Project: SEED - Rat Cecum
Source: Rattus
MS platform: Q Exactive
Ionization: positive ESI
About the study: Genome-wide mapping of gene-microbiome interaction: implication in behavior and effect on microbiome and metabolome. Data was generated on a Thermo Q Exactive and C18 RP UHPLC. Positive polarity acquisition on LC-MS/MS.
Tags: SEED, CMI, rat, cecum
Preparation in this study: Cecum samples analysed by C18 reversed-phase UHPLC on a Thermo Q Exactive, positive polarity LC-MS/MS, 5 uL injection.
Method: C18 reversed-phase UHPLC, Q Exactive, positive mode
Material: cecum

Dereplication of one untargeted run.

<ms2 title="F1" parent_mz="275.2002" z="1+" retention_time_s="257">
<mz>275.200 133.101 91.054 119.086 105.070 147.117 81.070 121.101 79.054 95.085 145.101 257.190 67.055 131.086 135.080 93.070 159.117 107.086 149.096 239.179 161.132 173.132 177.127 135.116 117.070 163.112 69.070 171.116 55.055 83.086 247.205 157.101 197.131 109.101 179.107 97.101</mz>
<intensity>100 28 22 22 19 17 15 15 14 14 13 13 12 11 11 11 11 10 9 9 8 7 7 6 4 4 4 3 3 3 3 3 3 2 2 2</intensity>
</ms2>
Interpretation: The ion is C18H27O2+. Class: Fatty Acyls. Estimated probability 1.00.
Peak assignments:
  275.200: C18H27O2+ precursor
  257.190: C18H25O+ loss of H2O
  247.205: C17H27O+ loss of CO
  239.179: C18H23+ loss of 2 H2O
  197.131: C15H17+ loss of C3H10O2
  179.107: C11H15O2+ loss of C7H12
  177.127: C12H17O+ loss of C6H10O
  173.132: C13H17+ loss of C5H10O2
  171.116: C13H15+ loss of C5H12O2
  163.112: C11H15O+ loss of C7H12O
  161.132: C12H17+ loss of C6H10O2
  159.117: C12H15+ loss of C6H12O2
  157.101: C12H13+ loss of C6H14O2
  149.096: C10H13O+ loss of C8H14O
  147.117: C11H15+ loss of C7H12O2
  145.101: C11H13+ loss of C7H14O2
  135.116: C10H15+ loss of C8H12O2
  135.080: C9H11O+ loss of C9H16O
  133.101: C10H13+ loss of C8H14O2
  131.086: C10H11+ loss of C8H16O2
  121.101: C9H13+ loss of C9H14O2
  119.086: C9H11+ loss of C9H16O2
  117.070: C9H9+ loss of C9H18O2
  109.101: C8H13+ loss of C10H14O2
  107.086: C8H11+ loss of C10H16O2
  105.070: C8H9+ loss of C10H18O2
  97.101: C7H13+ loss of C11H14O2
  95.085: C7H11+ loss of C11H16O2
  93.070: C7H9+ loss of C11H18O2
  91.054: C7H7+ loss of C11H20O2
  83.086: C6H11+ loss of C12H16O2
  81.070: C6H9+ loss of C12H18O2
  79.054: C6H7+ loss of C12H20O2
  69.070: C5H9+
  67.055: C5H7+
  55.055: C4H7+

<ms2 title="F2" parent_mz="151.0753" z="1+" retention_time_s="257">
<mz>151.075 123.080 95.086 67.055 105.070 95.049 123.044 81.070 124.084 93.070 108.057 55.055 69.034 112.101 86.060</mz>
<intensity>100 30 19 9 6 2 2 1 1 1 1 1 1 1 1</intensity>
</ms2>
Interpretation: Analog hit: 4-Methylcatechol | Cc1ccc(O)c(O)c1 | [M+H]+ | delta +26.0157 | +C2H2. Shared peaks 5, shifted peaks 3. Ion C9H11O2+, neutral C9H10O2. Suggests C2H2 more (two carbons and a double bond). The formula is firmer than the structure.
Peak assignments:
  151.075: C9H11O2+ precursor
  123.080: C8H11O+ loss of CO
  105.070: C8H9+ loss of CH2O2
  95.086: C7H11+ loss of C2O2
  95.049: C6H7O+ loss of C3H4O
  93.070: C7H9+ loss of C2H2O2
  81.070: C6H9+ loss of C3H2O2
  69.034: C4H5O+ loss of C5H6O
  67.055: C5H7+ loss of C4H4O2
  55.055: C4H7+ loss of C5H4O2

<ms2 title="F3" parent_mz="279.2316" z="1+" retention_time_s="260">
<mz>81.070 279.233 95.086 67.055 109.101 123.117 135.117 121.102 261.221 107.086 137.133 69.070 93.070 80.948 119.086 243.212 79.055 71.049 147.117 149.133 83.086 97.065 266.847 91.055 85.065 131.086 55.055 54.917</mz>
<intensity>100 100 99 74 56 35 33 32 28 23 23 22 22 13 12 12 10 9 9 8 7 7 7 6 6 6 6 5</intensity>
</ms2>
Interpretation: The ion is C18H31O2+. Class: Fatty Acyls. Estimated probability 1.00.
Peak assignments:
  279.233: C18H31O2+ precursor
  261.221: C18H29O+ loss of H2O
  149.133: C11H17+ loss of C7H14O2
  147.117: C11H15+ loss of C7H16O2
  137.133: C10H17+ loss of C8H14O2
  135.117: C10H15+ loss of C8H16O2
  131.086: C10H11+ loss of C8H20O2
  123.117: C9H15+ loss of C9H16O2
  121.102: C9H13+ loss of C9H18O2
  119.086: C9H11+ loss of C9H20O2
  109.101: C8H13+ loss of C10H18O2
  107.086: C8H11+ loss of C10H20O2
  97.065: C6H9O+ loss of C12H22O
  95.086: C7H11+ loss of C11H20O2
  93.070: C7H9+ loss of C11H22O2
  91.055: C7H7+ loss of C11H24O2
  85.065: C5H9O+ loss of C13H22O
  83.086: C6H11+ loss of C12H20O2
  81.070: C6H9+ loss of C12H22O2
  79.055: C6H7+
  71.049: C4H7O+
  69.070: C5H9+
  67.055: C5H7+
  55.055: C4H7+

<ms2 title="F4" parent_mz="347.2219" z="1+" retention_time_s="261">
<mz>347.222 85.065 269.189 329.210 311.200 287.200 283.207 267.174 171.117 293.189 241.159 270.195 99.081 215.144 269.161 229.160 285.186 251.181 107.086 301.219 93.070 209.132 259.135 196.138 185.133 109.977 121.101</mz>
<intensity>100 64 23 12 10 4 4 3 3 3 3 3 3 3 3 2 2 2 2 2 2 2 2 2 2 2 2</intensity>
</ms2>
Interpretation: C21H31O4+; most likely C21H30O4 as [M+H]+. No structure assigned. Class: Steroids and steroid derivatives. Estimated probability 0.97.
Ranked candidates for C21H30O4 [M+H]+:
  CC(=O)C1CCC2C3=CC(=O)C4CC(O)CCC4(C)C3C(O)CC12C 0.11
  CC(=O)C1CCC2C3=CC(=O)C4CC(O)C(O)CC4(C)C3CCC12C 0.06
  CC(=O)C1CCC2C3C(=O)C=C4CC(O)CCC4(C)C3C(O)CC12C 0.05
  CC(=O)C1CCC2C3CC(O)C4=CC(=O)CC(O)C4(C)C3CCC12C 0.04
  other 0.74
Peak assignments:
  347.222: C21H31O4+ precursor
  311.200: C21H27O2+ loss of 2 H2O
  293.189: C21H25O+ loss of 3 H2O
  287.200: C19H27O2+ loss of C2H4O2
  283.207: C20H27O+ loss of CH2O2 + H2O
  269.189: C19H25O+ loss of C2H6O3
  267.174: C19H23O+ loss of C2H8O3
  241.159: C17H21O+ loss of C4H10O3
  215.144: C15H19O+ loss of C6H12O3
  171.117: C13H15+ loss of C8H16O4
  99.081: C6H11O+
  85.065: C5H9O+

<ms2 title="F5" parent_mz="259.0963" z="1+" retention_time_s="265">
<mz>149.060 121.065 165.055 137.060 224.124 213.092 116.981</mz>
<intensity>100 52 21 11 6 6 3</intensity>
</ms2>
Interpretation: C15H14O4, seen as [M+H]+; assigned to O-Desmethylangolensin, CC(C(=O)c1ccc(O)cc1O)c1ccc(O)cc1. Class: Stilbenes. Estimated probability 0.96.
Ranked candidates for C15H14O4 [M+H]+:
  O-Desmethylangolensin, CC(C(=O)c1ccc(O)cc1O)c1ccc(O)cc1 0.96
  other 0.04
Peak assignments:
  165.055: C9H9O3+ loss of C6H6O
  149.060: C9H9O2+ loss of C6H6O2
  137.060: C8H9O2+ loss of C7H6O2
  121.065: C8H9O+ loss of C7H6O3

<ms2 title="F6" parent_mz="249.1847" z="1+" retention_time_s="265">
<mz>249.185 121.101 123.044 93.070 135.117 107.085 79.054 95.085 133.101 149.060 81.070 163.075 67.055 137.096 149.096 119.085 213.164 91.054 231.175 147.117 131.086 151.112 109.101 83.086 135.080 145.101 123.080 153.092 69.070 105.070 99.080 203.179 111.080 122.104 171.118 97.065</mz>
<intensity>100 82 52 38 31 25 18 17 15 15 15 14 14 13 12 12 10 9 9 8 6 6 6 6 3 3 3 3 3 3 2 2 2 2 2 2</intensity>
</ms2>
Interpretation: The ion is C16H25O2+. Estimated probability 1.00.
Peak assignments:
  249.185: C16H25O2+ precursor
  231.175: C16H23O+ loss of H2O
  213.164: C16H21+ loss of 2 H2O
  163.075: C10H11O2+ loss of C6H14
  151.112: C10H15O+ loss of C6H10O
  149.096: C10H13O+ loss of C6H12O
  149.060: C9H9O2+ loss of C7H16
  147.117: C11H15+ loss of C5H10O2
  137.096: C9H13O+ loss of C7H12O
  135.117: C10H15+ loss of C6H10O2
  135.080: C9H11O+ loss of C7H14O
  133.101: C10H13+ loss of C6H12O2
  131.086: C10H11+ loss of C6H14O2
  123.044: C7H7O2+ loss of C9H18
  121.101: C9H13+ loss of C7H12O2
  119.085: C9H11+ loss of C7H14O2
  109.101: C8H13+ loss of C8H12O2
  107.085: C8H11+ loss of C8H14O2
  95.085: C7H11+ loss of C9H14O2
  93.070: C7H9+ loss of C9H16O2
  91.054: C7H7+ loss of C9H18O2
  83.086: C6H11+ loss of C10H14O2
  81.070: C6H9+ loss of C10H16O2
  79.054: C6H7+ loss of C10H18O2
  67.055: C5H7+ loss of C11H18O2

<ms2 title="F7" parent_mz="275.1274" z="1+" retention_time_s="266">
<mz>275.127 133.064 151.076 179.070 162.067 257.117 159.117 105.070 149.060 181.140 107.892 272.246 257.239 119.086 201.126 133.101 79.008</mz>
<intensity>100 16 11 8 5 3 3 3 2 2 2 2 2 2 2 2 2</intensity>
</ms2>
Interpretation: The ion is C16H19O4+. Estimated probability 0.99.
Peak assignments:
  275.127: C16H19O4+ precursor
  257.117: C16H17O3+ loss of H2O
  179.070: C10H11O3+ loss of C6H8O
  162.067: C10H10O2+•
  159.117: C12H15+ loss of C4H4O4
  151.076: C9H11O2+ loss of C7H8O2
  149.060: C9H9O2+ loss of C7H10O2
  133.101: C10H13+ loss of C6H6O4
  133.064: C9H9O+ loss of C7H10O3
  119.086: C9H11+ loss of C7H8O4
  105.070: C8H9+ loss of C8H10O4

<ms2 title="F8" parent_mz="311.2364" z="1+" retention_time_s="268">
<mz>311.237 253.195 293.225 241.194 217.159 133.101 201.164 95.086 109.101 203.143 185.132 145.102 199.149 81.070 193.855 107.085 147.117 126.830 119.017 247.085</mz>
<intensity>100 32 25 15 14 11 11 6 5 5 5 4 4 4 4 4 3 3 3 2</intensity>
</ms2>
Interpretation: The ion is C22H31O+. Estimated probability 0.99.
Peak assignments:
  311.237: C22H31O+ precursor
  253.195: C19H25+ loss of C3H6O
  241.194: C18H25+ loss of C4H6O
  217.159: C15H21O+ loss of C7H10
  203.143: C14H19O+ loss of C8H12
  201.164: C15H21+ loss of C7H10O
  199.149: C15H19+ loss of C7H12O
  185.132: C14H17+ loss of C8H14O
  147.117: C11H15+ loss of C11H16O
  145.102: C11H13+ loss of C11H18O
  133.101: C10H13+ loss of C12H18O
  109.101: C8H13+
  107.085: C8H11+
  95.086: C7H11+
  81.070: C6H9+

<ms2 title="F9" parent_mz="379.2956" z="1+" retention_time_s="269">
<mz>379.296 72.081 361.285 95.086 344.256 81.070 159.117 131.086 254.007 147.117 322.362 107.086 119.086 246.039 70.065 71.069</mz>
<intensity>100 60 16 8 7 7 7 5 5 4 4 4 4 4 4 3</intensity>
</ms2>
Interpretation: The ion is C22H39N2O3+. Estimated probability 0.99.
Peak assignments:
  379.296: C22H39N2O3+ precursor
  361.285: C22H37N2O2+ loss of H2O
  159.117: C12H15+
  147.117: C11H15+
  131.086: C10H11+
  119.086: C9H11+
  107.086: C8H11+
  95.086: C7H11+
  81.070: C6H9+
  72.081: C4H10N+
  70.065: C4H8N+

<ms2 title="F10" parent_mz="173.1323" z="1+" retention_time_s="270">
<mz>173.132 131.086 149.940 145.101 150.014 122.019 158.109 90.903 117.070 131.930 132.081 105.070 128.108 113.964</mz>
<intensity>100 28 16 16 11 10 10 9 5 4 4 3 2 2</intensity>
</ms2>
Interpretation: The ion is C13H17+. Estimated probability 1.00.
Ranked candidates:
  1,4,4-trimethyl-2,3-dihydronaphthalen-1-ol, CC1(C)CCC(C)(O)c2ccccc21 as [M+H-H2O]+ 0.18
  1,1,6-Trimethyl-1,2-dihydronaphthalene, Cc1ccc2c(c1)C=CCC2(C)C as [M+H]+ 0.06
  2-(5,6,7,8-tetrahydronaphthalen-2-yl)propan-2-ol, CC(C)(O)c1ccc2c(c1)CCCC2 as [M+H-H2O]+ 0.05
  other 0.71
Peak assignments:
  173.132: C13H17+ precursor
  158.109: C12H14+•
  145.101: C11H13+ loss of C2H4
  131.086: C10H11+ loss of C3H6
  117.070: C9H9+ loss of C4H8
  105.070: C8H9+ loss of C5H8

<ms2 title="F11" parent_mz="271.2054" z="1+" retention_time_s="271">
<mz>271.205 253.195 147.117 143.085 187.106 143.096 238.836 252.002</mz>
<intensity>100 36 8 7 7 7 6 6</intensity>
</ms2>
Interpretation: The ion is C19H27O+. Estimated probability 0.96.
Ranked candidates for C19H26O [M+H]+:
  Androsta-3,5-dien-17-one, CC12CCC3C(CC=C4C=CCCC43C)C1CCC2=O 0.11
  2-adamantyl-(3,4-dimethylphenyl)methanol, Cc1ccc(C(O)C2C3CC4CC(C3)CC2C4)cc1C 0.03
  other 0.86
Peak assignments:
  271.205: C19H27O+ precursor
  253.195: C19H25+ loss of H2O
  147.117: C11H15+ loss of C8H12O
  143.085: C11H11+ loss of C8H16O

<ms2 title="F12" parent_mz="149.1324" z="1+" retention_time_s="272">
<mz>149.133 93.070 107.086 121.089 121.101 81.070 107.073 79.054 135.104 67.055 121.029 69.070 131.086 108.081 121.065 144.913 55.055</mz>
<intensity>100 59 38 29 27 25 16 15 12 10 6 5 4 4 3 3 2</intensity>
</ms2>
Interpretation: The ion is C11H17+. Estimated probability 1.00.
Ranked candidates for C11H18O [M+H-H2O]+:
  2-(4-methylcyclohex-3-en-1-yl)but-3-en-2-ol, C=CC(C)(O)C1CC=C(C)CC1 0.17
  Nopol, CC1(C)C2CC=C(CCO)C1C2 0.17
  2,5,5-trimethyl-6-methylidenebicyclo[2.2.1]heptan-2-ol, C=C1C2CC(CC2(C)O)C1(C)C 0.14
  other 0.52
Peak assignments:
  149.133: C11H17+ precursor
  121.101: C9H13+ loss of C2H4
  107.086: C8H11+ loss of C3H6
  93.070: C7H9+ loss of C4H8
  81.070: C6H9+ loss of C5H8
  79.054: C6H7+ loss of C5H10
  69.070: C5H9+ loss of C6H8
  67.055: C5H7+ loss of C6H10

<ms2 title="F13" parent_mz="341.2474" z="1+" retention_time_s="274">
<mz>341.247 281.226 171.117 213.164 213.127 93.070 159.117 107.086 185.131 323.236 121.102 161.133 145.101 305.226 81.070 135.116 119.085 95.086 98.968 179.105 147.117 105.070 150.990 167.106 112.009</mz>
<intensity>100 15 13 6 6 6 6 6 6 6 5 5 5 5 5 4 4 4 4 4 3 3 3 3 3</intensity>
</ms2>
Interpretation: The ion is C23H33O2+. Class: Steroids and steroid derivatives. Estimated probability 1.00.
Peak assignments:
  341.247: C23H33O2+ precursor
  323.236: C23H31O+ loss of H2O
  305.226: C23H29+ loss of 2 H2O
  281.226: C21H29+ loss of C2H4O2
  213.164: C16H21+ loss of C7H12O2
  213.127: C15H17O+ loss of C8H16O
  171.117: C13H15+ loss of C10H18O2
  167.106: C10H15O2+ loss of C13H18
  161.133: C12H17+ loss of C11H16O2
  159.117: C12H15+ loss of C11H18O2
  147.117: C11H15+ loss of C12H18O2
  145.101: C11H13+ loss of C12H20O2
  135.116: C10H15+
  121.102: C9H13+
  119.085: C9H11+
  107.086: C8H11+
  105.070: C8H9+
  95.086: C7H11+
  93.070: C7H9+
  81.070: C6H9+

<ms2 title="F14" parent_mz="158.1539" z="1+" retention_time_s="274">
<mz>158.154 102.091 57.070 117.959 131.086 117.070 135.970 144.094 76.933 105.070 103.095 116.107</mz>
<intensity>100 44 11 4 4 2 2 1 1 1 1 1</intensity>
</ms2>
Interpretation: C9H20NO+; most likely C9H19NO as [M+H]+. No structure assigned. Estimated probability 0.97.
Peak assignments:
  158.154: C9H20NO+ precursor
  102.091: C5H12NO+ loss of C4H8
  57.070: C4H9+ loss of C5H11NO

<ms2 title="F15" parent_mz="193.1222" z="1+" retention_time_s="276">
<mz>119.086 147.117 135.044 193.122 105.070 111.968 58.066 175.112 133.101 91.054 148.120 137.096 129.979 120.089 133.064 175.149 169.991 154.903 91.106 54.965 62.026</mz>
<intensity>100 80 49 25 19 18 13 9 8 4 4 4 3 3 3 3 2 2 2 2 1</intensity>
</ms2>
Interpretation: The ion is C12H17O2+. Estimated probability 1.00.
Peak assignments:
  193.122: C12H17O2+ precursor
  175.112: C12H15O+ loss of H2O
  147.117: C11H15+ loss of CH2O2
  135.044: C8H7O2+ loss of C4H10
  133.101: C10H13+ loss of C2H4O2
  119.086: C9H11+ loss of C3H6O2
  105.070: C8H9+ loss of C4H8O2
  91.054: C7H7+ loss of C5H10O2

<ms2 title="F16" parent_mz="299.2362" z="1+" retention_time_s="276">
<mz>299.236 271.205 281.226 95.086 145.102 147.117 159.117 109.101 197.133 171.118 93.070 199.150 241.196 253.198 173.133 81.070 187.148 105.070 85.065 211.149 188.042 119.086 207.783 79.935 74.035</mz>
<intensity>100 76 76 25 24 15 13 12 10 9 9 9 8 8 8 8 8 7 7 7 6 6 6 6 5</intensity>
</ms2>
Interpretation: The ion is C21H31O+. Class: Steroids and steroid derivatives. Estimated probability 1.00.
Ranked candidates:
  5beta-pregnan-3,20-dione, CC(=O)C1CCC2C3CCC4CC(=O)CCC4(C)C3CCC12C as [M+H-H2O]+ 0.36
  CC1=CCC2=C3CCC4CC(=O)CCC4(C)C3CCC2(C)C1 as [M+H]+ 0.04
  C=C=C1CCC2C3CC=C4CC(O)CCC4(C)C3CCC12C as [M+H]+ 0.04
  other 0.56
Peak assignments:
  299.236: C21H31O+ precursor
  281.226: C21H29+ loss of H2O
  271.205: C19H27O+ loss of C2H4
  241.196: C18H25+ loss of C3H6O
  211.149: C16H19+ loss of C5H12O
  187.148: C14H19+ loss of C7H12O
  173.133: C13H17+ loss of C8H14O
  171.118: C13H15+ loss of C8H16O
  159.117: C12H15+ loss of C9H16O
  147.117: C11H15+ loss of C10H16O
  145.102: C11H13+ loss of C10H18O
  119.086: C9H11+ loss of C12H20O
  109.101: C8H13+ loss of C13H18O
  105.070: C8H9+ loss of C13H22O
  95.086: C7H11+
  93.070: C7H9+
  85.065: C5H9O+
  81.070: C6H9+

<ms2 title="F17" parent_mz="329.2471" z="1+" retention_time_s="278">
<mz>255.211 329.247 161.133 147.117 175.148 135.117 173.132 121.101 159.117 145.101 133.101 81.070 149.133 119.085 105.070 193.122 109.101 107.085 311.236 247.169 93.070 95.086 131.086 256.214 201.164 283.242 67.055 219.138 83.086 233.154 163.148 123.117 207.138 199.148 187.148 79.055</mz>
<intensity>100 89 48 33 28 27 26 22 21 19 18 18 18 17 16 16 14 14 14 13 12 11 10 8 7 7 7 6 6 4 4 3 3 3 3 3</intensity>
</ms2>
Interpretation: The ion is C22H33O2+. Class: Steroids and steroid derivatives. Estimated probability 1.00.
Peak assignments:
  329.247: C22H33O2+ precursor
  311.236: C22H31O+ loss of H2O
  283.242: C21H31+ loss of CH2O2
  255.211: C19H27+ loss of C3H6O2
  247.169: C16H23O2+ loss of C6H10
  233.154: C15H21O2+ loss of C7H12
  219.138: C14H19O2+ loss of C8H14
  201.164: C15H21+ loss of C7H12O2
  193.122: C12H17O2+ loss of C10H16
  175.148: C13H19+ loss of C9H14O2
  173.132: C13H17+ loss of C9H16O2
  161.133: C12H17+ loss of C10H16O2
  159.117: C12H15+ loss of C10H18O2
  149.133: C11H17+ loss of C11H16O2
  147.117: C11H15+ loss of C11H18O2
  145.101: C11H13+ loss of C11H20O2
  135.117: C10H15+ loss of C12H18O2
  133.101: C10H13+ loss of C12H20O2
  131.086: C10H11+ loss of C12H22O2
  121.101: C9H13+
  119.085: C9H11+
  109.101: C8H13+
  107.085: C8H11+
  105.070: C8H9+
  95.086: C7H11+
  93.070: C7H9+
  83.086: C6H11+
  81.070: C6H9+
  67.055: C5H7+

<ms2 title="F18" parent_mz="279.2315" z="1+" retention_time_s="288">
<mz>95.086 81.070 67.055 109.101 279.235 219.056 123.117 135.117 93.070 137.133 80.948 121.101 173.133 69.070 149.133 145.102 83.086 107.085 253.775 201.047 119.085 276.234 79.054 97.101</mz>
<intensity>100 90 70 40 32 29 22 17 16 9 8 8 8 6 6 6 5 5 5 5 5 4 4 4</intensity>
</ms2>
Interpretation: The ion is C18H31O2+. Class: Fatty Acyls. Estimated probability 1.00.
Peak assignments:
  279.235: C18H31O2+ precursor
  149.133: C11H17+ loss of C7H14O2
  145.102: C11H13+ loss of C7H18O2
  137.133: C10H17+ loss of C8H14O2
  135.117: C10H15+ loss of C8H16O2
  123.117: C9H15+ loss of C9H16O2
  121.101: C9H13+ loss of C9H18O2
  119.085: C9H11+ loss of C9H20O2
  109.101: C8H13+ loss of C10H18O2
  107.085: C8H11+ loss of C10H20O2
  97.101: C7H13+ loss of C11H18O2
  95.086: C7H11+ loss of C11H20O2
  93.070: C7H9+ loss of C11H22O2
  83.086: C6H11+ loss of C12H20O2
  81.070: C6H9+ loss of C12H22O2
  79.054: C6H7+
  69.070: C5H9+
  67.055: C5H7+
